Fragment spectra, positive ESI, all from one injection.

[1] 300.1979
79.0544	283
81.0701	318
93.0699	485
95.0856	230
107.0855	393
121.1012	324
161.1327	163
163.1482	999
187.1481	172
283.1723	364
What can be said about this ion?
The ion is C16H30NO2S+. Retention 4.2 min.
Peak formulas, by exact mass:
m/z 79.0544 C6H7+
m/z 81.0701 C6H9+
m/z 93.0699 C7H9+
m/z 95.0856 C7H11+
m/z 107.0855 C8H11+ (C8H19NO2S lost)
m/z 161.1327 C12H17+ (C4H13NO2S lost)
m/z 163.1482 C12H19+ (C4H11NO2S lost)
m/z 187.1481 C14H19+ (C2H11NO2S lost)
m/z 283.1723 C16H27O2S+ (NH3 lost)

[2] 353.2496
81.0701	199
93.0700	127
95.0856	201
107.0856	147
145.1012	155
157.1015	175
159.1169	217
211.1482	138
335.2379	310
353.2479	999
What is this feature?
The ion is C24H33O2+. Possibly formed in the source. Retention 4.3 min.
Peak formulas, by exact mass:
m/z 81.0701 C6H9+
m/z 93.0700 C7H9+
m/z 95.0856 C7H11+
m/z 107.0856 C8H11+
m/z 157.1015 C12H13+ (C12H20O2 lost)
m/z 159.1169 C12H15+ (C12H18O2 lost)
m/z 211.1482 C16H19+ (C8H14O2 lost)
m/z 335.2379 C24H31O+ (H2O lost)
m/z 353.2479 C24H33O2+ (precursor)

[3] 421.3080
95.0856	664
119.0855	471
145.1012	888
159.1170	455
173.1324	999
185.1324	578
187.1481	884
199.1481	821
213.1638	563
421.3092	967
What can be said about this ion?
The ion is C29H41O2+. Retention 4.3 min.
Peak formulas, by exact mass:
m/z 95.0856 C7H11+
m/z 119.0855 C9H11+
m/z 159.1170 C12H15+
m/z 173.1324 C13H17+
m/z 185.1324 C14H17+
m/z 187.1481 C14H19+
m/z 199.1481 C15H19+
m/z 213.1638 C16H21+
m/z 421.3092 C29H41O2+ (precursor)

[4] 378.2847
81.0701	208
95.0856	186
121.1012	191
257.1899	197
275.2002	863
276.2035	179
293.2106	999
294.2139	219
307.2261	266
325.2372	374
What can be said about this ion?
C19H40NO6+; most likely C19H36O6 as [M+NH4]+. No structure assigned. Retention 4.3 min.
Peak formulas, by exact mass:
m/z 81.0701 C6H9+
m/z 95.0856 C7H11+
m/z 275.2002 C18H27O2+ (CH13NO4 lost)
m/z 293.2106 C18H29O3+ (CH11NO3 lost)
m/z 307.2261 C19H31O3+ (H9NO3 lost)
m/z 325.2372 C19H33O4+ (2 H2O + NH3 lost)

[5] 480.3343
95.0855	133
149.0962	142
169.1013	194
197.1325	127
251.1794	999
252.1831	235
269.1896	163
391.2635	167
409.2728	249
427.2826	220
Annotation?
C27H46NO6+; most likely C27H42O6 as [M+NH4]+. No structure assigned. Retention 4.3 min.
Peak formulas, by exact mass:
m/z 95.0855 C7H11+
m/z 149.0962 C10H13O+
m/z 169.1013 C13H13+
m/z 197.1325 C15H17+
m/z 251.1794 C19H23+
m/z 391.2635 C27H35O2+ (H11NO4 lost)
m/z 409.2728 C27H37O3+ (H9NO3 lost)
m/z 427.2826 C27H39O4+ (2 H2O + NH3 lost)

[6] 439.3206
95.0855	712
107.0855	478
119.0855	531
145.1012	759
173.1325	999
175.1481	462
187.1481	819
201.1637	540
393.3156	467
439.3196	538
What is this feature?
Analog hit: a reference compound | CC(=CCCC(C)C1CCC2(C)C3=CCC4C(C)(C)C(=O)CCC4(C)C3CCC12C)C(=O)O | [M+H]+ | delta -16.0313 | -CH4. So [M+H]+ of C29H42O3. The scaffold is a hypothesis. Retention 4.3 min.
Peak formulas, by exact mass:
m/z 95.0855 C7H11+
m/z 107.0855 C8H11+
m/z 119.0855 C9H11+
m/z 173.1325 C13H17+
m/z 175.1481 C13H19+
m/z 187.1481 C14H19+
m/z 201.1637 C15H21+
m/z 439.3196 C29H43O3+ (precursor)

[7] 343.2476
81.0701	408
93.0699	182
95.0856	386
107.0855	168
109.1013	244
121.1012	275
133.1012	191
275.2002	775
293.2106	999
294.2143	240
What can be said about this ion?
C19H35O5+; most likely C19H34O5 as [M+H]+. No structure assigned. Retention 4.3 min.
Peak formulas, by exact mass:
m/z 81.0701 C6H9+
m/z 93.0699 C7H9+
m/z 95.0856 C7H11+
m/z 107.0855 C8H11+
m/z 109.1013 C8H13+
m/z 275.2002 C18H27O2+ (CH8O3 lost)
m/z 293.2106 C18H29O3+ (CH6O2 lost)
Chance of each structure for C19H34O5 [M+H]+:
13-Hydroxy-9-methoxy-10-oxo-11-octadecenoic acid, CCCCCC(O)C=CC(=O)C(CCCCCCCC(=O)O)OC 9%
none of these 91%

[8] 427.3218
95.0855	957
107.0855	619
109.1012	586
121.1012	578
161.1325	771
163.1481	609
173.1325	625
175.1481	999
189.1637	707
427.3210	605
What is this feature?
The ion is C28H43O3+. Retention 4.3 min.
Peak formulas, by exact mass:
m/z 95.0855 C7H11+
m/z 107.0855 C8H11+
m/z 109.1012 C8H13+
m/z 161.1325 C12H17+
m/z 163.1481 C12H19+
m/z 173.1325 C13H17+
m/z 175.1481 C13H19+
m/z 189.1637 C14H21+
m/z 427.3210 C28H43O3+ (precursor)

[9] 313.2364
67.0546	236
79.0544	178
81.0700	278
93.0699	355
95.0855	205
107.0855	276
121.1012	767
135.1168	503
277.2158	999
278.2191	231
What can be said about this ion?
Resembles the [M+H-H2O]+ spectrum of FA 18:2;O3 (m/z 311.2217); the precursor differs by +H2. Ion formula C18H33O4+. Most simply two more hydrogens (a reduced form), position undetermined. The scaffold is a hypothesis. Retention 4.4 min.
Peak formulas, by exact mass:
m/z 67.0546 C5H7+
m/z 79.0544 C6H7+
m/z 81.0700 C6H9+
m/z 93.0699 C7H9+
m/z 95.0855 C7H11+
m/z 107.0855 C8H11+
m/z 135.1168 C10H15+ (C8H18O4 lost)
m/z 277.2158 C18H29O2+ (2 H2O lost)

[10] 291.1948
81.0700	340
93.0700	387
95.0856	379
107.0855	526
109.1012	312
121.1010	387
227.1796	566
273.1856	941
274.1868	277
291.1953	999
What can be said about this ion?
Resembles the [M+H-2H2O]+ spectrum of FA 18:2;O3 (m/z 293.2111); the precursor differs by -H2. That gives C18H27O3+. Treat the relationship as a lead only. Retention 4.4 min.
Peak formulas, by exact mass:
m/z 81.0700 C6H9+
m/z 93.0700 C7H9+ (C11H18O3 lost)
m/z 95.0856 C7H11+ (C11H16O3 lost)
m/z 107.0855 C8H11+ (C10H16O3 lost)
m/z 109.1012 C8H13+ (C10H14O3 lost)
m/z 227.1796 C17H23+ (CH2O2 + H2O lost)
m/z 273.1856 C18H25O2+ (H2O lost)
m/z 291.1953 C18H27O3+ (precursor)

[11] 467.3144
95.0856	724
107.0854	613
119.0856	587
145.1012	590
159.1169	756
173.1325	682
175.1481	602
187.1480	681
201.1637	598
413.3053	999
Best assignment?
The ion is C30H43O4+. Class: Prenol lipids. Retention 4.4 min.
Peak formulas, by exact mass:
m/z 95.0856 C7H11+
m/z 107.0854 C8H11+
m/z 119.0856 C9H11+
m/z 159.1169 C12H15+
m/z 173.1325 C13H17+
m/z 175.1481 C13H19+
m/z 187.1480 C14H19+
m/z 201.1637 C15H21+
m/z 413.3053 C27H41O3+ (C3H2O lost)

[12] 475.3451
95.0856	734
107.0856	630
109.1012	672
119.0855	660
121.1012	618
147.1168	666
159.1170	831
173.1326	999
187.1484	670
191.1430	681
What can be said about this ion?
The ion is C29H47O5+. Another ion of the same compound would help confirm this. Retention 4.4 min.
Peak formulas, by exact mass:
m/z 95.0856 C7H11+
m/z 107.0856 C8H11+
m/z 109.1012 C8H13+
m/z 119.0855 C9H11+
m/z 159.1170 C12H15+
m/z 173.1326 C13H17+
m/z 187.1484 C14H19+
m/z 191.1430 C13H19O+

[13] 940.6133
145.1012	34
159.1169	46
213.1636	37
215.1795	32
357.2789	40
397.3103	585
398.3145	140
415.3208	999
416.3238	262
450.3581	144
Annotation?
Unassigned. Retention 4.5 min.

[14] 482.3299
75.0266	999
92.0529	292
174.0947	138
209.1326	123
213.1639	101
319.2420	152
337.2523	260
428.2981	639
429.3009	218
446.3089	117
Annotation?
C27H48NO4S+; most likely C27H47NO4S as [M+H]+. No structure assigned. Retention 4.5 min.
Peak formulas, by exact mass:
m/z 75.0266 C3H7S+
m/z 92.0529 C3H10NS+
m/z 174.0947 C8H16NOS+
m/z 209.1326 C16H17+
m/z 213.1639 C16H21+
m/z 319.2420 C24H31+ (C3H17NO4S lost)
m/z 337.2523 C24H33O+ (C3H15NO3S lost)
m/z 428.2981 C27H42NOS+ (3 H2O lost)
m/z 446.3089 C27H44NO2S+ (2 H2O lost)
Chance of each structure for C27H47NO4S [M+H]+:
CSCCNC(=O)CCC(C)C1CCC2C3C(O)CC4CC(O)CCC4(C)C3CC(O)C12C 45%
CSCCNC(=O)CCC(C)C1CCC2C3C(O)C(O)C4CC(O)CCC4(C)C3CCC12C 14%
CSCCNC(=O)CCC(C)C1C(O)CC2C3C(O)CC4CC(O)CCC4(C)C3CCC21C (in silico) 3%
none of these 38%

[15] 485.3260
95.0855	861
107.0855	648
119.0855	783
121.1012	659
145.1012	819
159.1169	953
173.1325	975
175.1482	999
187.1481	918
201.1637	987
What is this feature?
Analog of ilexgeninA (CC1CCC2(C(=O)O)CCC3(C)C(=CCC4C5(C)CCC(O)C(C)(C(=O)O)C5CCC43C)C2C1(C)O); mass difference -18.0106, -H2O. Ion formula C30H45O5+. Suggests water lost: an anhydro form, or an in-source dehydration ion of the same compound. The formula is firmer than the structure. Retention 4.5 min.
Peak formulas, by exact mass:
m/z 95.0855 C7H11+
m/z 107.0855 C8H11+
m/z 119.0855 C9H11+
m/z 159.1169 C12H15+
m/z 173.1325 C13H17+
m/z 175.1482 C13H19+
m/z 187.1481 C14H19+
m/z 201.1637 C15H21+

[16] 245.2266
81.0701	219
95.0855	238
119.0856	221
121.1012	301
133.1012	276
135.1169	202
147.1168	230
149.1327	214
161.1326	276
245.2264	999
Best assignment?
The ion is C18H29+. Retention 4.5 min.
Peak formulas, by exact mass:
m/z 81.0701 C6H9+ (C12H20 lost)
m/z 95.0855 C7H11+ (C11H18 lost)
m/z 119.0856 C9H11+ (C9H18 lost)
m/z 135.1169 C10H15+ (C8H14 lost)
m/z 149.1327 C11H17+ (C7H12 lost)
m/z 161.1326 C12H17+ (C6H12 lost)
m/z 245.2264 C18H29+ (precursor)

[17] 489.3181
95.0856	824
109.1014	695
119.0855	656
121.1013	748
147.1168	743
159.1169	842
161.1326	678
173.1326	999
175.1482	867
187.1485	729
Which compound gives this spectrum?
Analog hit: ilexgeninA | CC1CCC2(C(=O)O)CCC3(C)C(=CCC4C5(C)CCC(O)C(C)(C(=O)O)C5CCC43C)C2C1(C)O | [M+H]+ | delta -14.0157 | -CH2. Formula C29H44O6, [M+H]+. The scaffold is a hypothesis. Retention 4.5 min.
Peak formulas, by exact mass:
m/z 95.0856 C7H11+
m/z 109.1014 C8H13+
m/z 119.0855 C9H11+
m/z 159.1169 C12H15+
m/z 161.1326 C12H17+
m/z 173.1326 C13H17+
m/z 175.1482 C13H19+
m/z 187.1485 C14H19+

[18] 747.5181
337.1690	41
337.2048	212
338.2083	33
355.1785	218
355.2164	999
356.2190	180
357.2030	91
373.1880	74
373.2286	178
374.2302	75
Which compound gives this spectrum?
Unknown. Retention 4.5 min.

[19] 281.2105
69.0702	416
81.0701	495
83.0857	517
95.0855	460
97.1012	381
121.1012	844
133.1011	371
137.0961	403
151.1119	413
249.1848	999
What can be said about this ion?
The ion is C17H29O3+. Retention 4.6 min.
Peak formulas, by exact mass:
m/z 69.0702 C5H9+
m/z 81.0701 C6H9+
m/z 83.0857 C6H11+ (C11H18O3 lost)
m/z 95.0855 C7H11+ (C10H18O3 lost)
m/z 97.1012 C7H13+ (C10H16O3 lost)
m/z 137.0961 C9H13O+ (C8H16O2 lost)
m/z 151.1119 C10H15O+ (C7H14O2 lost)
m/z 249.1848 C16H25O2+ (CH4O lost)

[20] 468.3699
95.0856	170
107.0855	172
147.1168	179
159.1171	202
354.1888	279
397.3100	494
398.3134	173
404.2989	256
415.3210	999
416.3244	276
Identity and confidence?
The ion is C27H50NO5+. Class: Steroids and steroid derivatives. Retention 4.6 min.
Peak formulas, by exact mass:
m/z 95.0856 C7H11+
m/z 107.0855 C8H11+
m/z 159.1171 C12H15+
m/z 397.3100 C27H41O2+ (H9NO3 lost)
m/z 415.3210 C27H43O3+ (2 H2O + NH3 lost)

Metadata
Sample origin: Mus musculus
Mass spectrometer: Q Exactive
Preparation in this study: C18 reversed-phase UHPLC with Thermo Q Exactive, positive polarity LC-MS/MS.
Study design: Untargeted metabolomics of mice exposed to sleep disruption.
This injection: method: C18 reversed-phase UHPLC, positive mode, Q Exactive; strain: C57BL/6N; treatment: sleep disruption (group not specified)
Project: ONR MouseStudy
